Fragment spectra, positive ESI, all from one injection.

spec = Spectrum(spectrum_id="F1", precursor_mz=394.3528, charge_state="1+", peakList=[(89.0598,999),(195.1229,976,"C8H19O5+"),(133.0860,540),(59.0609,270),(349.2570,182),(57.0704,136,"C4H9+"),(71.0858,117,"C5H11+"),(177.1124,101),(107.0705,99,"C4H11O3+"),(151.0966,91,"C6H15O4+"),(95.0855,83,"C7H11+"),(85.1013,76,"C6H13+"),(377.3270,69,"C21H45O5+ (NH3 lost)"),(105.0700,57,"C8H9+"),(81.0701,56,"C6H9+"),(376.2095,54),(345.2594,48),(109.1012,47,"C8H13+"),(69.0702,47,"C5H9+"),(119.0855,44,"C9H11+"),(352.2630,43),(196.1261,43),(83.0856,42,"C6H11+"),(73.0287,40,"C3H5O2+"),(123.1172,39),(147.1173,36),(121.1013,35),(155.0863,33)])
Call: Likely formula C21H44O5 ([M+NH4]+, ion C21H48NO5+). Likely class: Organooxygen compounds. RT = 309 s.
Ranked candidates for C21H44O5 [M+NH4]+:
  0.13 2-[2-[2-(2-tridecoxyethoxy)ethoxy]ethoxy]ethanol, CCCCCCCCCCCCCOCCOCCOCCOCCO
  0.06 2-[2-[2-(2-tridecan-7-yloxyethoxy)ethoxy]ethoxy]ethanol, CCCCCCC(CCCCCC)OCCOCCOCCOCCO
  0.04 CCCCCCCCCCCC(C)OCCOCCOCCOCCO (in silico)
  0.77 something else

spec = Spectrum(spectrum_id="F2", precursor_mz=242.2843, charge_state="1+", peakList=[(242.2845,999,"precursor"),(57.0704,417,"C4H9+"),(71.0859,331,"C5H11+"),(85.1014,201,"C6H13+"),(69.0702,10)])
Call: Ion formula C16H36N+; adduct and structure open. Likely class: Organonitrogen compounds. RT = 271 s

spec = Spectrum(spectrum_id="F3", precursor_mz=346.1793, charge_state="1+", peakList=[(304.1692,999,"C21H22NO+ (C2H2O lost)"),(346.1817,963,"precursor"),(133.0648,759,"C9H9O+"),(119.0493,689,"C8H7O+"),(290.1539,398,"C20H20NO+ (C3H4O lost)"),(105.0336,392,"C7H5O+"),(318.1847,324,"C22H24NO+ (CO lost)"),(301.1620,313),(286.1589,308,"C21H20N+ (C2H4O2 lost)"),(328.1694,225,"C23H22NO+ (H2O lost)"),(276.1379,217,"C19H18NO+ (C4H6O lost)"),(184.0756,209,"C12H10NO+"),(147.0806,190,"C10H11O+"),(305.1924,178),(246.1279,177,"C18H16N+"),(198.0913,152,"C13H12NO+"),(259.1352,118,"C19H17N+•"),(262.1229,92,"C18H16NO+ (C5H8O lost)"),(105.0698,85,"C8H9+"),(81.0700,80,"C6H9+"),(330.1073,80),(248.1066,80,"C17H14NO+ (C6H10O lost)"),(91.0543,79,"C7H7+"),(95.0856,72,"C7H11+"),(260.1430,65,"C19H18N+ (C4H6O2 lost)"),(305.1690,64),(305.0986,60),(245.1203,60)])
Call: Ion formula C23H24NO2+; adduct and structure open. RT = 246 s

spec = Spectrum(spectrum_id="F4", precursor_mz=332.3156, charge_state="1+", peakList=[(332.3159,999,"precursor"),(122.0813,591,"C4H12NO3+"),(74.0603,242,"C3H8NO+"),(56.0500,148,"C3H6N+"),(57.0704,147,"C4H9+"),(58.0656,143,"C3H8N+"),(71.0858,118,"C5H11+"),(284.2946,96,"C18H38NO+ (CH4O2 lost)"),(85.1013,82,"C6H13+"),(118.0863,71,"C5H12NO2+"),(86.0602,55,"C4H8NO+"),(291.1765,28),(60.0448,27,"C2H6NO+"),(88.0757,25,"C4H10NO+"),(104.0707,14),(68.0499,13)])
Call: Ion formula C19H42NO3+; adduct and structure open. Likely class: Organonitrogen compounds. RT = 249 s

spec = Spectrum(spectrum_id="F5", precursor_mz=338.2117, charge_state="1+", peakList=[(338.2114,999,"precursor"),(320.2011,149,"C22H26NO+ (H2O lost)"),(233.1904,43,"C16H25O+"),(320.1641,43),(293.1591,36),(321.1351,33),(266.1546,32,"C18H20NO+ (C4H8O lost)"),(280.1703,19,"C19H22NO+ (C3H6O lost)"),(95.0855,19,"C7H11+"),(296.1623,18),(292.2050,18,"C21H26N+ (CH2O2 lost)"),(226.1230,16,"C15H16NO+"),(131.0851,15,"C10H11+"),(310.2146,15),(303.1733,13),(292.1726,13),(321.2048,13),(81.0699,13,"C6H9+"),(240.1390,12,"C16H18NO+ (C6H10O lost)"),(252.1389,11,"C17H18NO+ (C5H10O lost)"),(215.1464,10),(109.1017,9,"C8H13+"),(187.0200,9),(79.0545,9,"C6H7+"),(260.2015,9),(119.8533,8),(119.0856,8,"C9H11+"),(117.0521,8)])
Call: Ion formula C22H28NO2+; adduct and structure open. RT = 165 s

spec = Spectrum(spectrum_id="F6", precursor_mz=316.3210, charge_state="1+", peakList=[(316.3209,999,"precursor"),(106.0863,325),(88.0758,155),(57.0704,66,"C4H9+"),(70.0654,53),(71.0858,52,"C5H11+"),(85.1013,34,"C6H13+"),(298.3095,11)])
Call: Ion formula C19H42NO2+; adduct and structure open. RT = 244 s

spec = Spectrum(spectrum_id="F7", precursor_mz=482.4056, charge_state="1+", peakList=[(89.0598,999),(133.0861,619),(71.0859,460,"C5H11+"),(57.0704,439,"C4H9+"),(85.1014,326,"C6H13+"),(283.1750,268,"C12H27O7+"),(177.1123,197),(465.3791,187,"C25H53O7+ (NH3 lost)"),(101.0711,76),(447.3489,54),(69.0703,49,"C5H9+"),(111.1169,44,"C8H15+"),(99.1170,39),(59.0609,37),(83.0857,34),(195.1225,33),(113.1326,33),(87.0443,32),(239.1487,30),(73.0651,30),(107.0704,30),(97.1013,28),(117.0910,27),(134.0894,25),(466.3817,24),(221.1381,23),(127.1483,23),(95.0859,21)])
Call: Likely formula C25H52O7 ([M+NH4]+, ion C25H56NO7+). Likely class: Organooxygen compounds. RT = 293 s.
Ranked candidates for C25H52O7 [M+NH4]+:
  0.30 CCCCCCCCCCCCCOCCOCCOCCOCCOCCOCCO
  0.11 CC(C)CCCCCCCCCCOCCOCCOCCOCCOCCOCCO
  0.59 something else

spec = Spectrum(spectrum_id="F8", precursor_mz=352.3213, charge_state="1+", peakList=[(95.0856,999,"C7H11+"),(81.0701,936,"C6H9+"),(109.1013,708,"C8H13+"),(311.2398,677),(335.2942,626,"C22H39O2+ (NH3 lost)"),(123.1169,456,"C9H15+"),(67.0546,440,"C5H7+"),(57.0704,308,"C4H9+"),(83.0857,266,"C6H11+"),(97.1013,232,"C7H13+"),(69.0701,212,"C5H9+"),(137.1326,193,"C10H17+"),(121.1012,175,"C9H13+"),(135.1168,161,"C10H15+"),(133.1015,146,"C10H13+"),(317.2845,124,"C22H37O+ (H2O + NH3 lost)"),(107.0856,122,"C8H11+"),(119.0856,119,"C9H11+"),(352.3183,115,"precursor"),(55.0547,115,"C4H7+"),(93.0700,107,"C7H9+"),(149.1329,107,"C11H17+"),(127.1118,104,"C8H15O+"),(71.0858,104,"C5H11+"),(175.1486,88,"C13H19+"),(147.1171,87,"C11H15+"),(163.1480,87,"C12H19+"),(151.1479,85,"C11H19+")])
Call: Likely formula C22H38O2 ([M+NH4]+, ion C22H42NO2+). Likely class: Fatty Acyls. RT = 307 s

spec = Spectrum(spectrum_id="F9", precursor_mz=166.0977, charge_state="1+", peakList=[(124.0872,999,"C6H10N3+ (C2H2O lost)"),(166.0977,370,"precursor"),(84.9599,134),(125.0824,100),(148.0871,97,"C8H10N3+ (H2O lost)"),(125.0711,97,"C6H9N2O+ (C2H3N lost)"),(83.0605,80,"C4H7N2+ (C4H5NO lost)"),(84.0447,50,"C4H6NO+ (C4H6N2 lost)"),(107.0607,45,"C6H7N2+ (C2H5NO lost)"),(149.0710,43,"C8H9N2O+ (NH3 lost)"),(125.0908,32),(142.9670,32),(102.9705,25),(123.0918,22)])
Call: Likely formula C8H11N3O ([M+H]+, ion C8H12N3O+). RT = 306 s.
Ranked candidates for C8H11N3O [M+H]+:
  0.09 N-(2,5-dimethylpyrimidin-4-yl)acetamide, CC(=O)Nc1nc(C)ncc1C (in silico)
  0.04 CC(=O)Nc1cnc(C)nc1C (in silico)
  0.04 CC(=O)Nc1nc(C)cnc1C (in silico)
  0.83 something else

spec = Spectrum(spectrum_id="F10", precursor_mz=285.1326, charge_state="1+", peakList=[(107.0492,999,"C7H7O+"),(267.1226,520,"C14H19O5+ (H2O lost)"),(71.0495,185,"C4H7O+"),(83.0493,156,"C5H7O+"),(101.0598,145,"C5H9O2+"),(285.1317,141,"precursor"),(119.0704,76,"C5H11O3+"),(159.0806,44,"C11H11O+"),(268.1263,37),(121.0648,37),(149.0599,31),(108.0524,29),(161.0810,29),(55.0548,22)])
Call: Ion formula C14H21O6+; adduct and structure open. Likely class: Fatty Acyls. RT = 220 s

spec = Spectrum(spectrum_id="F11", precursor_mz=344.2226, charge_state="1+", peakList=[(344.2232,999,"precursor"),(326.2113,979,"C21H28NO2+ (H2O lost)"),(308.1999,485),(298.2149,130),(339.1162,121),(327.2146,118),(266.1915,101,"C19H24N+ (C2H6O3 lost)"),(312.1963,90,"C20H26NO2+ (CH4O lost)"),(280.2072,88,"C20H26N+ (CH2O2 + H2O lost)"),(327.1465,79),(81.0701,76,"C6H9+"),(109.1014,33),(123.1170,32),(95.0855,30),(107.0859,30),(204.1029,29),(294.1840,29),(67.0548,28),(321.1043,28),(299.1339,28),(160.0757,27),(89.0598,25),(119.0854,25),(309.2045,23),(121.1013,23),(174.0915,22),(77.0059,20)])
Call: Likely formula C21H29NO3 ([M+H]+, ion C21H30NO3+). RT = 152 s

spec = Spectrum(spectrum_id="F12", precursor_mz=217.1621, charge_state="1+", peakList=[(217.1623,999,"precursor"),(69.0702,243,"C5H9+"),(83.0857,176,"C6H11+"),(97.1012,162,"C7H13+"),(77.0058,156,"C2H5OS+"),(57.0704,123,"C4H9+"),(71.0858,102,"C5H11+"),(198.1277,90),(85.1012,85,"C6H13+"),(55.0548,81,"C4H7+"),(111.1169,80,"C8H15+"),(91.0213,79,"C3H7OS+"),(62.9903,60,"CH3OS+"),(199.1307,51),(95.0856,48,"C7H11+"),(105.0370,48,"C4H9OS+"),(119.0527,35,"C5H11OS+ (C7H14 lost)"),(133.0679,32,"C6H13OS+ (C6H12 lost)"),(147.0840,32,"C7H15OS+ (C5H10 lost)"),(109.1014,31,"C8H13+"),(81.0699,22,"C6H9+"),(73.0108,21,"C3H5S+"),(134.8866,17),(87.0263,16,"C4H7S+"),(173.0823,15),(201.1146,15),(125.1324,10,"C9H17+ (C3H8OS lost)"),(67.0546,10,"C5H7+")])
Call: Likely formula C12H24OS ([M+H]+, ion C12H25OS+). RT = 213 s.
Ranked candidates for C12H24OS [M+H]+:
  0.10 CCCCCCCCCCCC=S=O (in silico)
  0.90 something else

spec = Spectrum(spectrum_id="F13", precursor_mz=316.1696, charge_state="1+", peakList=[(298.1585,999,"C22H20N+ (H2O lost)"),(316.1683,174,"precursor"),(299.1619,109),(271.1177,67),(101.0709,33),(123.1171,26),(296.1418,23)])
Call: Level 4: C22H22NO+. RT = 190 s

spec = Spectrum(spectrum_id="F14", precursor_mz=256.1330, charge_state="1+", peakList=[(256.1335,999,"precursor"),(228.1385,288,"C15H18NO+ (CO lost)"),(211.1153,272),(158.0602,55,"C10H8NO+ (C6H10O lost)"),(186.0549,31,"C11H8NO2+ (C5H10 lost)"),(229.1415,21),(172.0754,19,"C11H10NO+ (C5H8O lost)"),(227.0940,14),(232.9290,14),(212.1188,14),(238.1230,10),(81.0701,8)])
Call: Ion formula C16H18NO2+; adduct and structure open. RT = 165 s

spec = Spectrum(spectrum_id="F15", precursor_mz=235.1151, charge_state="1+", peakList=[(235.1153,999,"precursor"),(175.0578,345,"C11H11S+ (C3H8O lost)"),(161.0421,344,"C10H9S+ (C4H10O lost)"),(189.0733,88,"C12H13S+ (C2H6O lost)"),(135.0264,81,"C8H7S+"),(149.0420,77,"C9H9S+ (C5H10O lost)"),(147.0265,69,"C9H7S+ (C5H12O lost)"),(83.0857,64,"C6H11+"),(217.1047,53,"C14H17S+ (H2O lost)"),(55.0547,45,"C4H7+"),(69.0702,41,"C5H9+"),(123.0263,31,"C7H7S+"),(139.0216,27,"C7H7OS+ (C7H12 lost)"),(185.1322,27,"C14H17+ (H2OS lost)"),(218.1135,27),(111.0262,19,"C6H7S+"),(184.1244,18),(137.0419,18,"C8H9S+ (C6H10O lost)"),(162.0462,18),(81.0701,17,"C6H9+"),(176.0622,16),(179.1068,15),(85.0648,8),(57.0704,7),(56.9654,7)])
Call: Ion formula C14H19OS+; adduct and structure open. RT = 205 s

spec = Spectrum(spectrum_id="F16", precursor_mz=344.2228, charge_state="1+", peakList=[(344.2231,999,"precursor"),(326.2112,819,"C21H28NO2+ (H2O lost)"),(308.2002,553,"C21H26NO+ (2 H2O lost)"),(339.1157,144),(298.2168,128,"C20H28NO+ (CH2O2 lost)"),(81.0701,103,"C6H9+"),(327.2153,99),(280.2060,88,"C20H26N+ (CH2O2 + H2O lost)"),(95.0858,60,"C7H11+"),(109.1012,58,"C8H13+"),(266.1903,58,"C19H24N+ (C2H6O3 lost)"),(123.1172,54,"C9H15+"),(312.1945,51),(321.1033,48),(326.1758,36),(89.0598,34),(309.2059,33),(135.1176,30),(121.1014,28),(93.0697,26),(298.1833,26),(119.0859,25),(69.0703,24),(187.1468,21),(293.1655,21),(308.2336,21),(325.1665,21),(245.1898,21)])
Call: Likely formula C21H29NO3 ([M+H]+, ion C21H30NO3+). RT = 163 s

spec = Spectrum(spectrum_id="F17", precursor_mz=221.0995, charge_state="1+", peakList=[(221.0997,999,"precursor"),(135.0264,338,"C8H7S+ (C5H10O lost)"),(147.0264,298,"C9H7S+ (C4H10O lost)"),(161.0421,228,"C10H9S+ (C3H8O lost)"),(203.0891,116,"C13H15S+ (H2O lost)"),(69.0702,115,"C5H9+"),(171.1168,100,"C13H15+ (H2OS lost)"),(175.0577,76,"C11H11S+ (C2H6O lost)"),(123.0263,70,"C7H7S+ (C6H10O lost)"),(170.1090,70,"C13H14+•"),(143.0857,32,"C11H11+ (C2H6OS lost)"),(204.0966,26),(159.1162,22,"C12H15+ (CH2OS lost)"),(129.0701,20,"C10H9+ (C3H8OS lost)"),(81.0701,17,"C6H9+"),(162.0470,15),(148.0296,15),(67.0546,14,"C5H7+"),(57.0703,8),(139.0211,7),(111.0264,7),(136.0295,7),(58.0656,7)])
Call: Ion formula C13H17OS+; adduct and structure open. RT = 178 s

spec = Spectrum(spectrum_id="F18", precursor_mz=311.0804, charge_state="1+", peakList=[(311.0804,999,"precursor"),(156.0770,738,"C6H10N3O2+ from *Nc1cc(OC)nc(OC)n1"),(156.0115,614,"C6H6NO2S+ from *S(=O)(=O)c1ccc(N)cc1"),(108.0445,292,"C6H6NO+"),(245.1034,171,"C12H13N4O2+ (H2O2S lost)"),(92.0495,133,"C6H6N+ from *c1ccc(N)cc1"),(250.1778,118),(218.0234,112,"C6H8N3O4S+ from *S(=O)(=O)Nc1cc(OC)nc(OC)n1"),(155.0692,48),(292.1698,44),(154.0611,37,"C6H8N3O2+ from *Nc1cc(OC)nc(OC)n1"),(173.0587,28),(207.1747,26),(68.0498,25),(251.1815,25),(230.0806,25),(293.1721,24),(127.0501,21,"C5H7N2O2+"),(236.0344,20),(110.0601,20,"C6H8NO+"),(157.0803,20)])
Call: Neutral formula C12H14N4O4S ([M+H]+); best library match Sulfadimethoxine, SMILES c1c(NS(=O)(=O)c2ccc(N)cc2)nc(OC)nc1OC. Compound class: Benzene and substituted derivatives. RT = 153 s

spec = Spectrum(spectrum_id="F19", precursor_mz=229.1257, charge_state="1+", peakList=[(229.1255,999,"precursor"),(211.1152,777,"C12H19OS+ (H2O lost)"),(187.1152,580,"C10H19OS+ (C2H2O lost)"),(95.0856,293,"C7H11+"),(121.1013,240,"C9H13+"),(81.0701,188,"C6H9+"),(188.1186,159),(111.0264,157,"C6H7S+"),(161.1328,146,"C12H17+ (H4O2S lost)"),(109.1013,122,"C8H13+"),(179.1434,102,"C12H19O+ (H2OS lost)"),(159.1171,90,"C12H15+ (H6O2S lost)"),(149.1327,84,"C11H17+ (CH4O2S lost)"),(107.0855,80,"C8H11+"),(133.1012,77,"C10H13+ (C2H8O2S lost)"),(119.0854,75,"C9H11+"),(135.1167,68,"C10H15+ (C2H6O2S lost)"),(123.1167,60,"C9H15+"),(212.1184,58),(105.0699,57,"C8H9+"),(93.0698,56,"C7H9+"),(83.0855,55,"C6H11+"),(151.1481,54,"C11H19+ (CH2O2S lost)"),(69.0702,49,"C5H9+"),(153.0729,45,"C9H13S+ (C3H8O2 lost)"),(193.1054,37,"C12H17S+ (2 H2O lost)"),(177.1275,26),(137.1325,26)])
Call: Ion formula C12H21O2S+; adduct and structure open. RT = 162 s

spec = Spectrum(spectrum_id="F20", precursor_mz=438.3791, charge_state="1+", peakList=[(89.0598,999),(133.0861,685),(239.1491,554,"C10H23O6+"),(57.0704,320,"C4H9+"),(71.0859,310,"C5H11+"),(85.1013,198,"C6H13+"),(177.1124,116),(421.3529,106,"C23H49O6+ (NH3 lost)"),(151.0968,59,"C6H15O4+"),(101.0711,52),(195.1229,46,"C8H19O5+"),(107.0704,26),(240.1528,25),(99.1169,25),(59.0609,24)])
Call: Likely formula C23H48O6 ([M+NH4]+, ion C23H52NO6+). Likely class: Organooxygen compounds. RT = 301 s.
Ranked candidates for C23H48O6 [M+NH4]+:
  0.30 2-[2-[2-[2-(2-tridecoxyethoxy)ethoxy]ethoxy]ethoxy]ethanol, CCCCCCCCCCCCCOCCOCCOCCOCCOCCO
  0.70 something else

spec = Spectrum(spectrum_id="F21", precursor_mz=209.0995, charge_state="1+", peakList=[(209.0996,999,"precursor"),(163.0577,378,"C10H11S+ (C2H6O lost)"),(84.9598,284),(149.0421,238,"C9H9S+ (C3H8O lost)"),(150.0664,130),(176.0657,80,"C11H12S+•"),(162.0500,80,"C10H10S+•"),(191.0892,79,"C12H15S+ (H2O lost)"),(135.0265,79,"C8H7S+ (C4H10O lost)"),(143.9970,77),(158.1091,75,"C12H14+•"),(168.0768,73),(192.0966,68,"C12H16S+•"),(102.9703,63),(149.0961,40,"C10H13O+ (C2H4S lost)"),(125.9861,31),(167.0529,30,"C9H11OS+ (C3H6 lost)"),(151.0578,28,"C9H11S+ (C3H6O lost)"),(120.9808,24),(159.1172,24,"C12H15+ (H2OS lost)"),(164.0610,23),(165.0729,21,"C10H13S+ (C2H4O lost)"),(148.0340,21),(153.0370,18,"C8H9OS+ (C4H8 lost)"),(133.9677,16),(192.0806,12),(137.0418,11),(130.0778,11)])
Call: Ion formula C12H17OS+; adduct and structure open. RT = 184 s

spec = Spectrum(spectrum_id="F22", precursor_mz=263.1466, charge_state="1+", peakList=[(263.1472,999,"precursor"),(161.0422,161,"C10H9S+"),(175.0578,144,"C11H11S+ (C5H12O lost)"),(55.0548,92,"C4H7+"),(189.0735,91,"C12H13S+ (C4H10O lost)"),(163.0579,91,"C10H11S+"),(167.0528,82,"C9H11OS+ (C7H12 lost)"),(149.0421,77,"C9H9S+"),(151.0576,76,"C9H11S+"),(137.0423,68,"C8H9S+"),(83.0858,68,"C6H11+"),(153.0372,55,"C8H9OS+"),(147.0264,51,"C9H7S+"),(135.0265,45,"C8H7S+"),(69.0704,44,"C5H9+"),(97.1013,39,"C7H13+"),(203.0899,34,"C13H15S+ (C3H8O lost)"),(81.0701,34,"C6H9+"),(95.0858,29,"C7H11+"),(245.1350,23),(246.1467,19),(177.0737,13,"C11H13S+ (C5H10O lost)"),(57.0704,13,"C4H9+"),(165.0741,13,"C10H13S+ (C6H10O lost)"),(105.0701,12,"C8H9+"),(217.1060,11),(139.0581,11,"C8H11S+"),(119.0854,11,"C9H11+")])
Call: Likely formula C16H22OS ([M+H]+, ion C16H23OS+). RT = 243 s.
Ranked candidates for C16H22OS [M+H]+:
  0.11 CC1(C)CCCC2(C)c3ccccc3S(=O)CC12 (in silico)
  0.89 something else

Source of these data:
Source given for the study: environmental samples
Mass spectrometer: Q Exactive
Preparation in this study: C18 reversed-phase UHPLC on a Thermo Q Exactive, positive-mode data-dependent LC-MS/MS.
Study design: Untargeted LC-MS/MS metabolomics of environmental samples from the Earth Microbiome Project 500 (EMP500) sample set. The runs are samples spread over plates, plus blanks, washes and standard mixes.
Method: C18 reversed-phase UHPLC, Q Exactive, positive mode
Data set: EMP 500 Metabolomics
Repository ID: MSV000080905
